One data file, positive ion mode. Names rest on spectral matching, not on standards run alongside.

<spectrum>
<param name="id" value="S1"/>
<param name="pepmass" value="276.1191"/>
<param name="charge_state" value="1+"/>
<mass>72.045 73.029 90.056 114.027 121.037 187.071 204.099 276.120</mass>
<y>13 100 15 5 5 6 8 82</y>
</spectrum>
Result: The ion is C10H18N3O6+. (p = 0.96). RT 13.3 min.
Annotated peaks: 72.045 C3H6NO+ | 73.029 C3H5O2+ | 90.056 C3H8NO2+ | 187.071 C7H11N2O4+ loss of C3H7NO2 | 204.099 C7H14N3O4+ loss of C3H4O2 | 276.120 C10H18N3O6+ precursor

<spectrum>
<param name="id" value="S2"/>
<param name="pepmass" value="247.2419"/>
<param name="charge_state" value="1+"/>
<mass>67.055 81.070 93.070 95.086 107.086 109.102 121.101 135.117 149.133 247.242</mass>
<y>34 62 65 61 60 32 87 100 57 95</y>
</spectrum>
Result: The ion is C18H31+. (p = 1.00). RT 10.8 min.
Annotated peaks: 67.055 C5H7+ | 81.070 C6H9+ | 93.070 C7H9+ | 95.086 C7H11+ | 107.086 C8H11+ | 109.102 C8H13+ | 121.101 C9H13+ | 135.117 C10H15+ | 149.133 C11H17+ loss of C7H14 | 247.242 C18H31+ precursor

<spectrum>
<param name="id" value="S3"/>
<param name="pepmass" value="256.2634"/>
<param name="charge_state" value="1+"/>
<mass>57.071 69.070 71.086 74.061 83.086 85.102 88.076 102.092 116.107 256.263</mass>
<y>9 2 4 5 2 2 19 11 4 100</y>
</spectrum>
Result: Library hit: Palmitamide; C16H33NO; [M+H]+; CCCCCCCCCCCCCCCC(N)=O. Branching and double-bond position are not determined by this spectrum. RT 10.8 min.
Annotated peaks: 57.071 C4H9+ | 69.070 C5H9+ | 71.086 C5H11+ | 74.061 C3H8NO+ | 83.086 C6H11+ | 85.102 C6H13+ | 88.076 C4H10NO+ | 102.092 C5H12NO+ | 116.107 C6H14NO+ | 256.263 C16H34NO+ precursor

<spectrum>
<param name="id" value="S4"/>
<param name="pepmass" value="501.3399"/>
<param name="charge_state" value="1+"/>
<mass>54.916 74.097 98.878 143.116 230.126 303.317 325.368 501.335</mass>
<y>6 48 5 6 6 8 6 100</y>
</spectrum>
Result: Unassigned. RT 10.8 min.

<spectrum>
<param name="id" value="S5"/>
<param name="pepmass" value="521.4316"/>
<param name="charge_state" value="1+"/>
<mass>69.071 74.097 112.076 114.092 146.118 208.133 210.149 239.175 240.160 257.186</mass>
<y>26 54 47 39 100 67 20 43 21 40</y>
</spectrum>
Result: Tentative composition C31H57N2O4+. (p = 0.57). RT 11.0 min.
Annotated peaks: 69.071 C5H9+ | 74.097 C4H12N+ | 112.076 C6H10NO+ | 114.092 C6H12NO+ | 146.118 C7H16NO2+ | 208.133 C12H18NO2+ | 210.149 C12H20NO2+ | 240.160 C13H22NO3+

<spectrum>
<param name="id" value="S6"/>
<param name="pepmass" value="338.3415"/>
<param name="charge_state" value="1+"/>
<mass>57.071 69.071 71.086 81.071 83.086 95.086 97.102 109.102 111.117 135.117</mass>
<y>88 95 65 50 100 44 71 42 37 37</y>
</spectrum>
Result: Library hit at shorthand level: FA 22:1 amide | C22H43NO | [M+H]+. RT 11.1 min.
Annotated peaks: 57.071 C4H9+ | 69.071 C5H9+ | 71.086 C5H11+ | 81.071 C6H9+ | 83.086 C6H11+ | 95.086 C7H11+ | 97.102 C7H13+ | 109.102 C8H13+ | 111.117 C8H15+ | 135.117 C10H15+

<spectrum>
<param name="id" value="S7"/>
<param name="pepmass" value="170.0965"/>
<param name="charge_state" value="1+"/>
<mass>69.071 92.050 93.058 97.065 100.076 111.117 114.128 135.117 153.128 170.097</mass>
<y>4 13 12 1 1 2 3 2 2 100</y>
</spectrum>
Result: The ion is C12H12N+. (p = 1.00). RT 10.6 min.
Annotated peaks: 92.050 C6H6N+ loss of C6H6 | 93.058 C6H7N+• | 170.097 C12H12N+ precursor

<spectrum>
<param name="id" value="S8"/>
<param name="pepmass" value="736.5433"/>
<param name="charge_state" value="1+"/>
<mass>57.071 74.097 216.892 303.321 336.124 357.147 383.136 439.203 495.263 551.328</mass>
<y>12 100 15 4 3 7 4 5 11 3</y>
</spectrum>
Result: No confident match or formula. RT 11.9 min.

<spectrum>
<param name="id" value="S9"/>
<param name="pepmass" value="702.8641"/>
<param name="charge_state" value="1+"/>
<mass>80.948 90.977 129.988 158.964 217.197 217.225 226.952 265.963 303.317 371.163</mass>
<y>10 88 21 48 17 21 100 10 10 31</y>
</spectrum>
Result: Unknown. RT 13.0 min.

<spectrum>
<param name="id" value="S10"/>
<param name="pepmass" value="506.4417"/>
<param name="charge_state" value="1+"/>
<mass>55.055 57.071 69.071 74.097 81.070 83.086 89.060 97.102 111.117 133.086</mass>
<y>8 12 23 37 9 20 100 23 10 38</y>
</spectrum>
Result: The ion is C28H60NO6+. (p = 1.00). RT 11.4 min.
Annotated peaks: 55.055 C4H7+ | 57.071 C4H9+ | 69.071 C5H9+ | 81.070 C6H9+ | 83.086 C6H11+ | 97.102 C7H13+ | 111.117 C8H15+

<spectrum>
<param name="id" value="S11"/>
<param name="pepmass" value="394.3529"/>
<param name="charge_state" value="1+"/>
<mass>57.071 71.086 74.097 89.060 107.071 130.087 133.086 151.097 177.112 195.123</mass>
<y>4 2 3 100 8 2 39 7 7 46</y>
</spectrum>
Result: Ion C21H48NO5+, likely [M+NH4]+ of C21H44O5; structure open. Likely class: Organooxygen compounds. (p = 0.98). RT 10.7 min.
Possible structures for C21H44O5 [M+NH4]+ (probability): 2-[2-[2-(2-tridecoxyethoxy)ethoxy]ethoxy]ethanol, CCCCCCCCCCCCCOCCOCCOCCOCCO, p=13% | 2-[2-[2-(2-tridecan-7-yloxyethoxy)ethoxy]ethoxy]ethanol, CCCCCCC(CCCCCC)OCCOCCOCCOCCO, p=6% | CCCCCCCCCCCC(C)OCCOCCOCCOCCO (in silico), p=4% | none of these, p=77%
Annotated peaks: 107.071 C4H11O3+ | 151.097 C6H15O4+ | 195.123 C8H19O5+

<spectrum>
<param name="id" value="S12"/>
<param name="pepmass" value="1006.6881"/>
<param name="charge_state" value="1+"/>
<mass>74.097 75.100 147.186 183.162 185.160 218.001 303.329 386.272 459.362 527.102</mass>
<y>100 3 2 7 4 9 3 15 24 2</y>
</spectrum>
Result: No confident match or formula. RT 11.0 min.

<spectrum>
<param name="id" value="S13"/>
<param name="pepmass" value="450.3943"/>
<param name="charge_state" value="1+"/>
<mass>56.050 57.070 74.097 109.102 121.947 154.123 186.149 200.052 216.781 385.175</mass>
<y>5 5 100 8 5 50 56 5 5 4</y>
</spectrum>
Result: The ion is C28H52NO3+. (p = 0.93). RT 11.6 min.
Annotated peaks: 56.050 C3H6N+ | 57.070 C4H9+ | 74.097 C4H12N+ | 109.102 C8H13+ | 154.123 C9H16NO+ | 186.149 C10H20NO2+

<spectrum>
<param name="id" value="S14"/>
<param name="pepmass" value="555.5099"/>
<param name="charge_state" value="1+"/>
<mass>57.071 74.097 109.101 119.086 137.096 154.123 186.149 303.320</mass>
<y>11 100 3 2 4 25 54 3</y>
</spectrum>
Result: Formula only (level 4): C33H66N2O4, [M+H]+. RT 11.5 min.
Annotated peaks: 57.071 C4H9+ | 74.097 C4H12N+ | 154.123 C9H16NO+ | 186.149 C10H20NO2+

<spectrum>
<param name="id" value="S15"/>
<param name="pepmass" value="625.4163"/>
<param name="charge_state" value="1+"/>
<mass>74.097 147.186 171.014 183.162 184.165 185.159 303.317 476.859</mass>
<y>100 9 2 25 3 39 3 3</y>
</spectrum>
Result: No annotation. RT 11.2 min.

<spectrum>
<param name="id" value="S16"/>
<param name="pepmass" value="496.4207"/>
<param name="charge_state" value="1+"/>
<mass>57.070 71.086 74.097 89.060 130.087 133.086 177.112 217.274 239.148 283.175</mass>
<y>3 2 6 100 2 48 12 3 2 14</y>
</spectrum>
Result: Ion C26H58NO7+, likely [M+NH4]+ of C26H54O7; structure open. (p = 0.91). RT 10.8 min.
Possible structures for C26H54O7 [M+NH4]+ (probability): 3,6,9,12,15,18-Hexaoxadotriacontan-1-ol, CCCCCCCCCCCCCCOCCOCCOCCOCCOCCOCCO, p=30% | CCCCCCCCCCCCC(C)OCCOCCOCCOCCOCCOCCO (in silico), p=7% | none of these, p=63%

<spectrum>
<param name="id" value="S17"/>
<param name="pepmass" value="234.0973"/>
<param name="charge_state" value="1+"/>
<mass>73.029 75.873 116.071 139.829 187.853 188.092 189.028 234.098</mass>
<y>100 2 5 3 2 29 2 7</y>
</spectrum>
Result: The ion is C9H16NO6+. Likely class: Carboxylic acids and derivatives. (p = 0.99). RT 12.7 min.
Possible structures for C9H15NO6 [M+H]+ (probability): 2-[bis(2-formyloxyethyl)amino]ethyl formate, O=COCCN(CCOC=O)CCOC=O, p=42% | 3-[bis(2-formyloxyethyl)amino]propanoic acid, O=COCCN(CCOC=O)CCC(=O)O, p=5% | 3-[bis(2-carboxyethyl)amino]propanoic acid, O=C(O)CCN(CCC(=O)O)CCC(=O)O, p=4% | none of these, p=49%
Annotated peaks: 73.029 C3H5O2+ | 116.071 C5H10NO2+ | 188.092 C8H14NO4+ loss of CH2O2 | 234.098 C9H16NO6+ precursor

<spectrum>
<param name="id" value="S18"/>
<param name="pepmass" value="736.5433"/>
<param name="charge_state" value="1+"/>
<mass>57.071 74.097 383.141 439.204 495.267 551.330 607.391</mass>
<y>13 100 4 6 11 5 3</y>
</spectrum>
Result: Unknown. RT 11.8 min.

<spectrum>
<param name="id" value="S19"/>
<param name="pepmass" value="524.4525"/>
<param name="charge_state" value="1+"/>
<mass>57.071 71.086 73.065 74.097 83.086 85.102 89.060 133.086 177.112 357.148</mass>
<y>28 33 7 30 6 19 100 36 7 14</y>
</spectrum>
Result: The ion is C28H62NO7+. Likely class: Organooxygen compounds. (p = 0.99). RT 11.4 min.
Annotated peaks: 57.071 C4H9+ | 71.086 C5H11+ | 73.065 C4H9O+ | 83.086 C6H11+ | 85.102 C6H13+

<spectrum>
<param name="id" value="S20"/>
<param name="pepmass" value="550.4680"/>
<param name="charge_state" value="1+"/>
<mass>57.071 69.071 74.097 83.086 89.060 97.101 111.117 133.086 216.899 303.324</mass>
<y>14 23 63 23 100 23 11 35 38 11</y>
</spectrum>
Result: The ion is C30H64NO7+. (p = 0.95). RT 11.4 min.
Annotated peaks: 57.071 C4H9+ | 69.071 C5H9+ | 83.086 C6H11+ | 97.101 C7H13+ | 111.117 C8H15+

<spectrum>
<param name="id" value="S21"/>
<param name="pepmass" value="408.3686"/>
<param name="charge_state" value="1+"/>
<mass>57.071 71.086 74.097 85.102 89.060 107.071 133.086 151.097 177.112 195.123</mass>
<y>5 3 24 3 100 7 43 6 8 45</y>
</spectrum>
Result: The ion is C22H50NO5+. (p = 0.99). RT 10.9 min.
Annotated peaks: 57.071 C4H9+ | 107.071 C4H11O3+ | 151.097 C6H15O4+ | 195.123 C8H19O5+

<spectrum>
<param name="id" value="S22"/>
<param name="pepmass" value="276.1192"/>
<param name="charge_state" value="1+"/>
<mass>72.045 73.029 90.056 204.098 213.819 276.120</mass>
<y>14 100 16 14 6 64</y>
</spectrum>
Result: The ion is C10H18N3O6+. (p = 0.96). RT 12.7 min.
Annotated peaks: 72.045 C3H6NO+ | 73.029 C3H5O2+ | 90.056 C3H8NO2+ | 204.098 C7H14N3O4+ loss of C3H4O2 | 276.120 C10H18N3O6+ precursor

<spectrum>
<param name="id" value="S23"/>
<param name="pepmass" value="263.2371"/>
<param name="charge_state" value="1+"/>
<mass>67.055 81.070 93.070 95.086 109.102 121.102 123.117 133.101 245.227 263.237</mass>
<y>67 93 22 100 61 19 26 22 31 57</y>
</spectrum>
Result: The ion is C18H31O+. (p = 1.00). RT 10.7 min.
Annotated peaks: 67.055 C5H7+ | 81.070 C6H9+ | 93.070 C7H9+ | 95.086 C7H11+ | 109.102 C8H13+ | 121.102 C9H13+ | 123.117 C9H15+ | 133.101 C10H13+ | 245.227 C18H29+ loss of H2O | 263.237 C18H31O+ precursor

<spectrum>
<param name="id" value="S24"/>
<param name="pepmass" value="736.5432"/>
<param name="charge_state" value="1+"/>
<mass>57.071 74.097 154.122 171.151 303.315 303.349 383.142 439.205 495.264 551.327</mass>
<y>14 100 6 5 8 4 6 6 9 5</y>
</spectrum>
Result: No confident match or formula. RT 13.6 min.

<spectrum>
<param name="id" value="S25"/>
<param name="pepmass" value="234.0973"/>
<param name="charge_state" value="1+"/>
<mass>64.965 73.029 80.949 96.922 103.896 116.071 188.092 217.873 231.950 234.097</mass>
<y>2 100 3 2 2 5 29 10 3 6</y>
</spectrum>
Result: The ion is C9H16NO6+. (p = 0.99). RT 13.3 min.
Possible structures for C9H15NO6 [M+H]+ (probability): 2-[bis(2-formyloxyethyl)amino]ethyl formate, O=COCCN(CCOC=O)CCOC=O, p=42% | 3-[bis(2-formyloxyethyl)amino]propanoic acid, O=COCCN(CCOC=O)CCC(=O)O, p=5% | 3-[bis(2-carboxyethyl)amino]propanoic acid, O=C(O)CCN(CCC(=O)O)CCC(=O)O, p=4% | none of these, p=49%
Annotated peaks: 73.029 C3H5O2+ | 116.071 C5H10NO2+ | 188.092 C8H14NO4+ loss of CH2O2 | 234.097 C9H16NO6+ precursor

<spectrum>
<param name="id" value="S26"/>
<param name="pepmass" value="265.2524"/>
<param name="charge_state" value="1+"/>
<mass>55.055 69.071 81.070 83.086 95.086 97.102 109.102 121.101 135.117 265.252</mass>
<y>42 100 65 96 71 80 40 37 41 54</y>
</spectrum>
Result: The ion is C18H33O+. (p = 1.00). RT 10.8 min.
Annotated peaks: 55.055 C4H7+ | 69.071 C5H9+ | 81.070 C6H9+ | 83.086 C6H11+ | 95.086 C7H11+ | 97.102 C7H13+ | 109.102 C8H13+ | 121.101 C9H13+ | 135.117 C10H15+ | 265.252 C18H33O+ precursor

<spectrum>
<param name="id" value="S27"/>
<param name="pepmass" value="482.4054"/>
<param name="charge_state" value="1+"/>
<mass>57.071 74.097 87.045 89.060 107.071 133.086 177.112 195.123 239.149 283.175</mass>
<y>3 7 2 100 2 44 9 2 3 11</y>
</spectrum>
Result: Ion C25H56NO7+, likely [M+NH4]+ of C25H52O7; structure open. (p = 0.93). RT 10.6 min.
Possible structures for C25H52O7 [M+NH4]+ (probability): CCCCCCCCCCCCCOCCOCCOCCOCCOCCOCCO, p=21% | CCCCCCCCCCCC(C)OCCOCCOCCOCCOCCOCCO (in silico), p=12% | CC(C)CCCCCCCCCCOCCOCCOCCOCCOCCOCCO, p=3% | none of these, p=64%
Annotated peaks: 283.175 C12H27O7+

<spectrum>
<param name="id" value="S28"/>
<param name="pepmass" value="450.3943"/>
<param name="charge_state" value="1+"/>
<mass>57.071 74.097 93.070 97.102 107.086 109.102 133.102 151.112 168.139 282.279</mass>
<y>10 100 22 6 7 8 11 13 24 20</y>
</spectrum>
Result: Tentative composition C28H52NO3+. (p = 0.84). RT 11.0 min.
Annotated peaks: 57.071 C4H9+ | 74.097 C4H12N+ | 93.070 C7H9+ | 97.102 C7H13+ | 107.086 C8H11+ | 109.102 C8H13+ | 133.102 C10H13+ | 151.112 C10H15O+ | 168.139 C10H18NO+

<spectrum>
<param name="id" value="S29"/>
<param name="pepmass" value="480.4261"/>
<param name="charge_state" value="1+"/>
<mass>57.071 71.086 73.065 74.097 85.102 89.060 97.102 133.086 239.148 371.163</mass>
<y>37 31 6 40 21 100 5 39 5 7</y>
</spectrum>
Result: The ion is C26H58NO6+. (p = 0.98). RT 11.4 min.
Annotated peaks: 57.071 C4H9+ | 71.086 C5H11+ | 73.065 C4H9O+ | 85.102 C6H13+ | 97.102 C7H13+

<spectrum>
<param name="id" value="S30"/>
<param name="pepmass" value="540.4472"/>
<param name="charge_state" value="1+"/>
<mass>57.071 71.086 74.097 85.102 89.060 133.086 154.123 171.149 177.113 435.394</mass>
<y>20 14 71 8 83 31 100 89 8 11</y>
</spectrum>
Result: The ion is C28H62NO8+. Likely class: Organooxygen compounds. (p = 0.93). RT 10.9 min.
Annotated peaks: 57.071 C4H9+ | 71.086 C5H11+ | 85.102 C6H13+ | 154.123 C9H16NO+

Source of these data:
Source given for the study: environmental samples
MS platform: Q Exactive HF
Preparation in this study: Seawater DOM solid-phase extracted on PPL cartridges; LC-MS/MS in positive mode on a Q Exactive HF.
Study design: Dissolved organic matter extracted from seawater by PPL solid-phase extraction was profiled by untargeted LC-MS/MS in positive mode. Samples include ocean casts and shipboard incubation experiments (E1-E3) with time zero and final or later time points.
Material: seawater dissolved organic matter
Extract: PPL solid-phase extraction
Method: LC-MS/MS positive mode, Q Exactive HF
Setting: ocean cast 43
Dataset: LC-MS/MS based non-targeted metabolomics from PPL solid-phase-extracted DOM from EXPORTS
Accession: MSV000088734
